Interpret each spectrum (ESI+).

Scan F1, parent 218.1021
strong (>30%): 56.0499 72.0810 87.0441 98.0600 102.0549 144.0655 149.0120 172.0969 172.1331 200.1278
The ion is C9H16NO5+. Class: Carboxylic acids and derivatives. (p = 0.94). tR 60 s.
Structure candidates for C9H15NO5 [M+H]+, most likely first: Diethyl acetamidomalonate, CCOC(=O)C(NC(C)=O)C(=O)OCC (0.14); O=C(O)CCCN1COCCOC=CO1 (in silico) (0.03); something else (0.83)
Fragment ions: 172.0969 C8H14NO3+ (loss of CH2O2); 144.0655 C6H10NO3+ (loss of C3H6O2); 102.0549 C4H8NO2+ (loss of C5H8O3); 98.0600 C5H8NO+ (loss of C4H8O4); 87.0441 C4H7O2+ (loss of C5H9NO3); 72.0810 C4H10N+ (loss of C5H6O5); 56.0499 C3H6N+ (loss of C6H10O5)

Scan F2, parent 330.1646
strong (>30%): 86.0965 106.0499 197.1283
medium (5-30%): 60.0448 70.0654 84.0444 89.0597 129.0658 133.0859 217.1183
The ion is C14H24N3O6+. (p = 1.00). tR 62 s.
Fragment ions: 217.1183 C9H17N2O4+ (loss of C5H7NO2); 197.1283 C10H17N2O2+ (loss of C4H7NO4); 129.0658 C5H9N2O2+; 106.0499 C3H8NO3+; 89.0597 C4H9O2+; 86.0965 C5H12N+; 84.0444 C4H6NO+; 70.0654 C4H8N+; 60.0448 C2H6NO+

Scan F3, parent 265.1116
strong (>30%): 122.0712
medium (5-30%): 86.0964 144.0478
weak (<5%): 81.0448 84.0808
The ion is C12H17N4OS+. Class: Diazines. (p = 1.00). tR 63 s.
Fragment ions: 144.0478 C6H10NOS+ (loss of C6H7N3); 122.0712 C6H8N3+ (loss of C6H9NOS); 86.0964 C5H12N+ (loss of C7H5N3OS); 84.0808 C5H10N+ (loss of C7H7N3OS)

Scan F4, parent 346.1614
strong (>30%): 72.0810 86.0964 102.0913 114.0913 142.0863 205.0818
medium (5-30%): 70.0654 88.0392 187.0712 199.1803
Likely formula C14H23N3O7 ([M+H]+, ion C14H24N3O7+). (p = 0.98). tR 71 s.
Structure candidates for C14H23N3O7 [M+H]+, most likely first: CC(=O)NC(C(=O)NC(CC(=O)O)C(=O)NC(C)C(=O)O)C(C)C (in silico) (0.12); something else (0.88)
Fragment ions: 205.0818 C7H13N2O5+ (loss of C7H11NO2); 199.1803 C11H23N2O+ (loss of C3HNO6); 187.0712 C7H11N2O4+ (loss of C7H13NO3); 142.0863 C7H12NO2+; 114.0913 C6H12NO+; 102.0913 C5H12NO+; 88.0392 C3H6NO2+; 86.0964 C5H12N+; 72.0810 C4H10N+; 70.0654 C4H8N+

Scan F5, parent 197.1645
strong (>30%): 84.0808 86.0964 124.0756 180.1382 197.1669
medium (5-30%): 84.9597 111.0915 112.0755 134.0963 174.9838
The ion is C11H21N2O+. (p = 0.95). tR 72 s.
Fragment ions: 197.1669 C11H21N2O+ (precursor); 180.1382 C11H18NO+ (loss of NH3); 134.0963 C9H12N+ (loss of C2H9NO); 124.0756 C7H10NO+ (loss of C4H11N); 112.0755 C6H10NO+ (loss of C5H11N); 111.0915 C6H11N2+ (loss of C5H10O); 86.0964 C5H12N+ (loss of C6H9NO); 84.0808 C5H10N+ (loss of C6H11NO)

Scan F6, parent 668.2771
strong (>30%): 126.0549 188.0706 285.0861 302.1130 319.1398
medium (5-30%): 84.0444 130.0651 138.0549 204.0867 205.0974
Likely formula C29H41N5O13 ([M+H]+, ion C29H42N5O13+). (p = 0.92). tR 78 s.
Fragment ions: 302.1130 C15H16N3O4+; 285.0861 C15H13N2O4+; 205.0974 C11H13N2O2+; 204.0867 C8H14NO5+; 188.0706 C11H10NO2+; 138.0549 C7H8NO2+; 130.0651 C9H8N+; 126.0549 C6H8NO2+; 84.0444 C4H6NO+

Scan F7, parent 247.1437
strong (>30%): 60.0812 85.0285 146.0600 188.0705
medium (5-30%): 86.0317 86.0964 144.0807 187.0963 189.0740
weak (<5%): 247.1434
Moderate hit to Hypaphorine, C[N+](C)(C)C(Cc1c[nH]c2ccccc12)C(=O)[O-]; C14H18N2O2 as [M+H]+. The formula is firmer than the structure. Class: Carboxylic acids and derivatives. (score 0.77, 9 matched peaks). tR 78 s.
Fragment ions: 247.1434 C14H19N2O2+ (precursor); 188.0705 C11H10NO2+ (loss of C3H9N); 146.0600 C9H8NO+ (loss of C5H11NO); 144.0807 C10H10N+ (loss of C4H9NO2); 60.0812 C3H10N+ (loss of C11H9NO2)

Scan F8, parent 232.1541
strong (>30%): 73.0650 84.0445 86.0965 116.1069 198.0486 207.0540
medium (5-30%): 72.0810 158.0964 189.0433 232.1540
The ion is C11H22NO4+. (p = 1.00). tR 101 s.
Fragment ions: 232.1540 C11H22NO4+ (precursor); 116.1069 C6H14NO+ (loss of C5H8O3); 86.0965 C5H12N+ (loss of C6H10O4); 84.0445 C4H6NO+ (loss of C7H16O3); 73.0650 C4H9O+ (loss of C7H13NO3); 72.0810 C4H10N+ (loss of C7H12O4)

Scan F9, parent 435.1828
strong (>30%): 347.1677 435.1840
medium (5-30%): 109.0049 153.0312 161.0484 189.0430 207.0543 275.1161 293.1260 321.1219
No confident match or formula. tR 109 s.

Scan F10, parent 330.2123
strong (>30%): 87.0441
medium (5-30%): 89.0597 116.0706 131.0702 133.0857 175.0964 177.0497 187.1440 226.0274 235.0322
The ion is C13H32NO8+. This ion alone may not settle the call. (p = 0.91). tR 109 s.
Fragment ions: 175.0964 C8H15O4+ (loss of C5H17NO4); 131.0702 C6H11O3+ (loss of C7H21NO5); 116.0706 C5H10NO2+; 89.0597 C4H9O2+; 87.0441 C4H7O2+

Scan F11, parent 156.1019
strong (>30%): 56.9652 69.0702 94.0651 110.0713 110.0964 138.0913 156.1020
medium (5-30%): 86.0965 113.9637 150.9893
The ion is C8H14NO2+. (p = 0.99). tR 109 s.
Structure candidates for C8H13NO2 [M+H]+, most likely first: Retronecine, OCC1=CCN2CCC(O)C12 (0.07); 2,2,6-trimethyl-1-oxido-3,4-dihydropyridin-1-ium-5-one, CC1=[N+]([O-])C(C)(C)CCC1=O (0.05); something else (0.88)
Fragment ions: 156.1020 C8H14NO2+ (precursor); 138.0913 C8H12NO+ (loss of H2O); 110.0964 C7H12N+ (loss of CH2O2); 94.0651 C6H8N+ (loss of C2H6O2); 86.0965 C5H12N+ (loss of C3H2O2); 69.0702 C5H9+ (loss of C3H5NO2)

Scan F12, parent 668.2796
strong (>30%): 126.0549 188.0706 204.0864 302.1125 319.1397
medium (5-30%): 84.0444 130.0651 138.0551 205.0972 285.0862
Likely formula C29H41N5O13 ([M+H]+, ion C29H42N5O13+). (p = 0.92). tR 110 s.
Fragment ions: 302.1125 C15H16N3O4+; 285.0862 C15H13N2O4+; 205.0972 C11H13N2O2+; 204.0864 C8H14NO5+; 188.0706 C11H10NO2+; 138.0551 C7H8NO2+; 130.0651 C9H8N+; 126.0549 C6H8NO2+; 84.0444 C4H6NO+

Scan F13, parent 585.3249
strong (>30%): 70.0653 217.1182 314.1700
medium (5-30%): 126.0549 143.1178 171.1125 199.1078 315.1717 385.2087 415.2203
Likely formula C26H44N6O9 ([M+H]+, ion C26H45N6O9+). Class: Polypeptides. (p = 0.99). tR 112 s.
Fragment ions: 385.2087 C17H29N4O6+; 314.1700 C14H24N3O5+; 217.1182 C9H17N2O4+; 199.1078 C9H15N2O3+; 171.1125 C8H15N2O2+; 143.1178 C7H15N2O+; 126.0549 C6H8NO2+; 70.0653 C4H8N+

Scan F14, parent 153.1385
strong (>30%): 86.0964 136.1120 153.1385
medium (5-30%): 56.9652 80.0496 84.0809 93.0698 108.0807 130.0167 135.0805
The ion is C9H17N2+. (p = 1.00). tR 113 s.
Fragment ions: 153.1385 C9H17N2+ (precursor); 136.1120 C9H14N+ (loss of NH3); 108.0807 C7H10N+ (loss of C2H7N); 93.0698 C7H9+ (loss of C2H8N2); 86.0964 C5H12N+ (loss of C4H5N); 84.0809 C5H10N+ (loss of C4H7N); 80.0496 C5H6N+ (loss of C4H11N)

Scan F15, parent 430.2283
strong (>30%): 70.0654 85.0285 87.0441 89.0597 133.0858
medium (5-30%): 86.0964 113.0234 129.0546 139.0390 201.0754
The ion is C17H36NO11+. (p = 0.95). tR 116 s.
Fragment ions: 201.0754 C9H13O5+; 139.0390 C7H7O3+; 129.0546 C6H9O3+; 113.0234 C5H5O3+; 89.0597 C4H9O2+; 87.0441 C4H7O2+; 85.0285 C4H5O2+

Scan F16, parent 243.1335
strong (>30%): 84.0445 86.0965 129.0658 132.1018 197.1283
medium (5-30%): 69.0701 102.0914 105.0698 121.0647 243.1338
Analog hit: Pyroglutamylvaline | CC(C)C(NC(=O)C1CCC(=O)N1)C(=O)O | [M+H]+ | delta +14.0157 | +CH2. 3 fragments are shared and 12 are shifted. Likely C11H18N2O4, observed as [M+H]+. Most simply one more CH2 (methylated form or homolog), position undetermined. The scaffold is a hypothesis. tR 117 s.
Fragment ions: 243.1338 C11H19N2O4+ (precursor); 197.1283 C10H17N2O2+ (loss of CH2O2); 132.1018 C6H14NO2+ (loss of C5H5NO2); 129.0658 C5H9N2O2+ (loss of C6H10O2); 86.0965 C5H12N+ (loss of C6H7NO4); 84.0445 C4H6NO+ (loss of C7H13NO3); 69.0701 C5H9+ (loss of C6H10N2O4)

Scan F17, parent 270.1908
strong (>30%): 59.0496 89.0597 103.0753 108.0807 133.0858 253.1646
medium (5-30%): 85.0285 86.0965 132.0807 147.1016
The ion is C11H28NO6+. Class: Organooxygen compounds. (p = 1.00). tR 118 s.
Fragment ions: 253.1646 C11H25O6+ (loss of NH3); 147.1016 C7H15O3+ (loss of C4H13NO3); 103.0753 C5H11O2+ (loss of C6H17NO4); 89.0597 C4H9O2+ (loss of C7H19NO4); 85.0285 C4H5O2+ (loss of C7H23NO4); 59.0496 C3H7O+

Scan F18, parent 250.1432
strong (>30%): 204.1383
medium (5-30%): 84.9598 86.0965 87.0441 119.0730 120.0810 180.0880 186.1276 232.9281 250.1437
The ion is C14H20NO3+. (p = 0.99). tR 118 s.
Fragment ions: 250.1437 C14H20NO3+ (precursor); 204.1383 C13H18NO+ (loss of CH2O2); 186.1276 C13H16N+ (loss of CH2O2 + H2O); 120.0810 C8H10N+ (loss of C6H10O3); 119.0730 C8H9N+•; 87.0441 C4H7O2+ (loss of C10H13NO); 86.0965 C5H12N+ (loss of C9H8O3)

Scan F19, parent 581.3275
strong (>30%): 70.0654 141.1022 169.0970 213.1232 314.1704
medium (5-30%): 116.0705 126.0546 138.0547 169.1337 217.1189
Likely formula C27H44N6O8 ([M+H]+, ion C27H45N6O8+). Class: Polypeptides. (p = 0.98). tR 118 s.
Structure candidates for C27H44N6O8 [M+H]+, most likely first: CC(N)C(=O)N1CCCC1C(=O)N1CCCC1C(=O)NC(C(=O)NC(C(=O)N1CCCC1C(=O)O)C(C)O)C(C)C (in silico) (0.15); something else (0.85)
Fragment ions: 314.1704 C14H24N3O5+; 213.1232 C10H17N2O3+; 169.1337 C9H17N2O+; 169.0970 C8H13N2O2+; 141.1022 C7H13N2O+; 138.0547 C7H8NO2+; 126.0546 C6H8NO2+; 116.0705 C5H10NO2+; 70.0654 C4H8N+

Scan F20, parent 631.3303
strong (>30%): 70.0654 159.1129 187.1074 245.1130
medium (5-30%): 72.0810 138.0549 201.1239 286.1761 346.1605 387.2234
Likely formula C27H46N6O11 ([M+H]+, ion C27H47N6O11+). (p = 0.98). tR 119 s.
Fragment ions: 286.1761 C13H24N3O4+; 245.1130 C10H17N2O5+; 201.1239 C9H17N2O3+; 187.1074 C8H15N2O3+; 159.1129 C7H15N2O2+; 138.0549 C7H8NO2+; 72.0810 C4H10N+; 70.0654 C4H8N+

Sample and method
Organism or sample type: Homo sapiens
Mass spectrometer: Q Exactive
Study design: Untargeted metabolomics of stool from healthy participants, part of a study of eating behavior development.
This injection: extract: ethanol-water (9:1); material: stool; method: C18 RP-UHPLC, Q Exactive, positive mode; clinical group: healthy
Dataset: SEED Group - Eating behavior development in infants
Keywords: Metabolomics
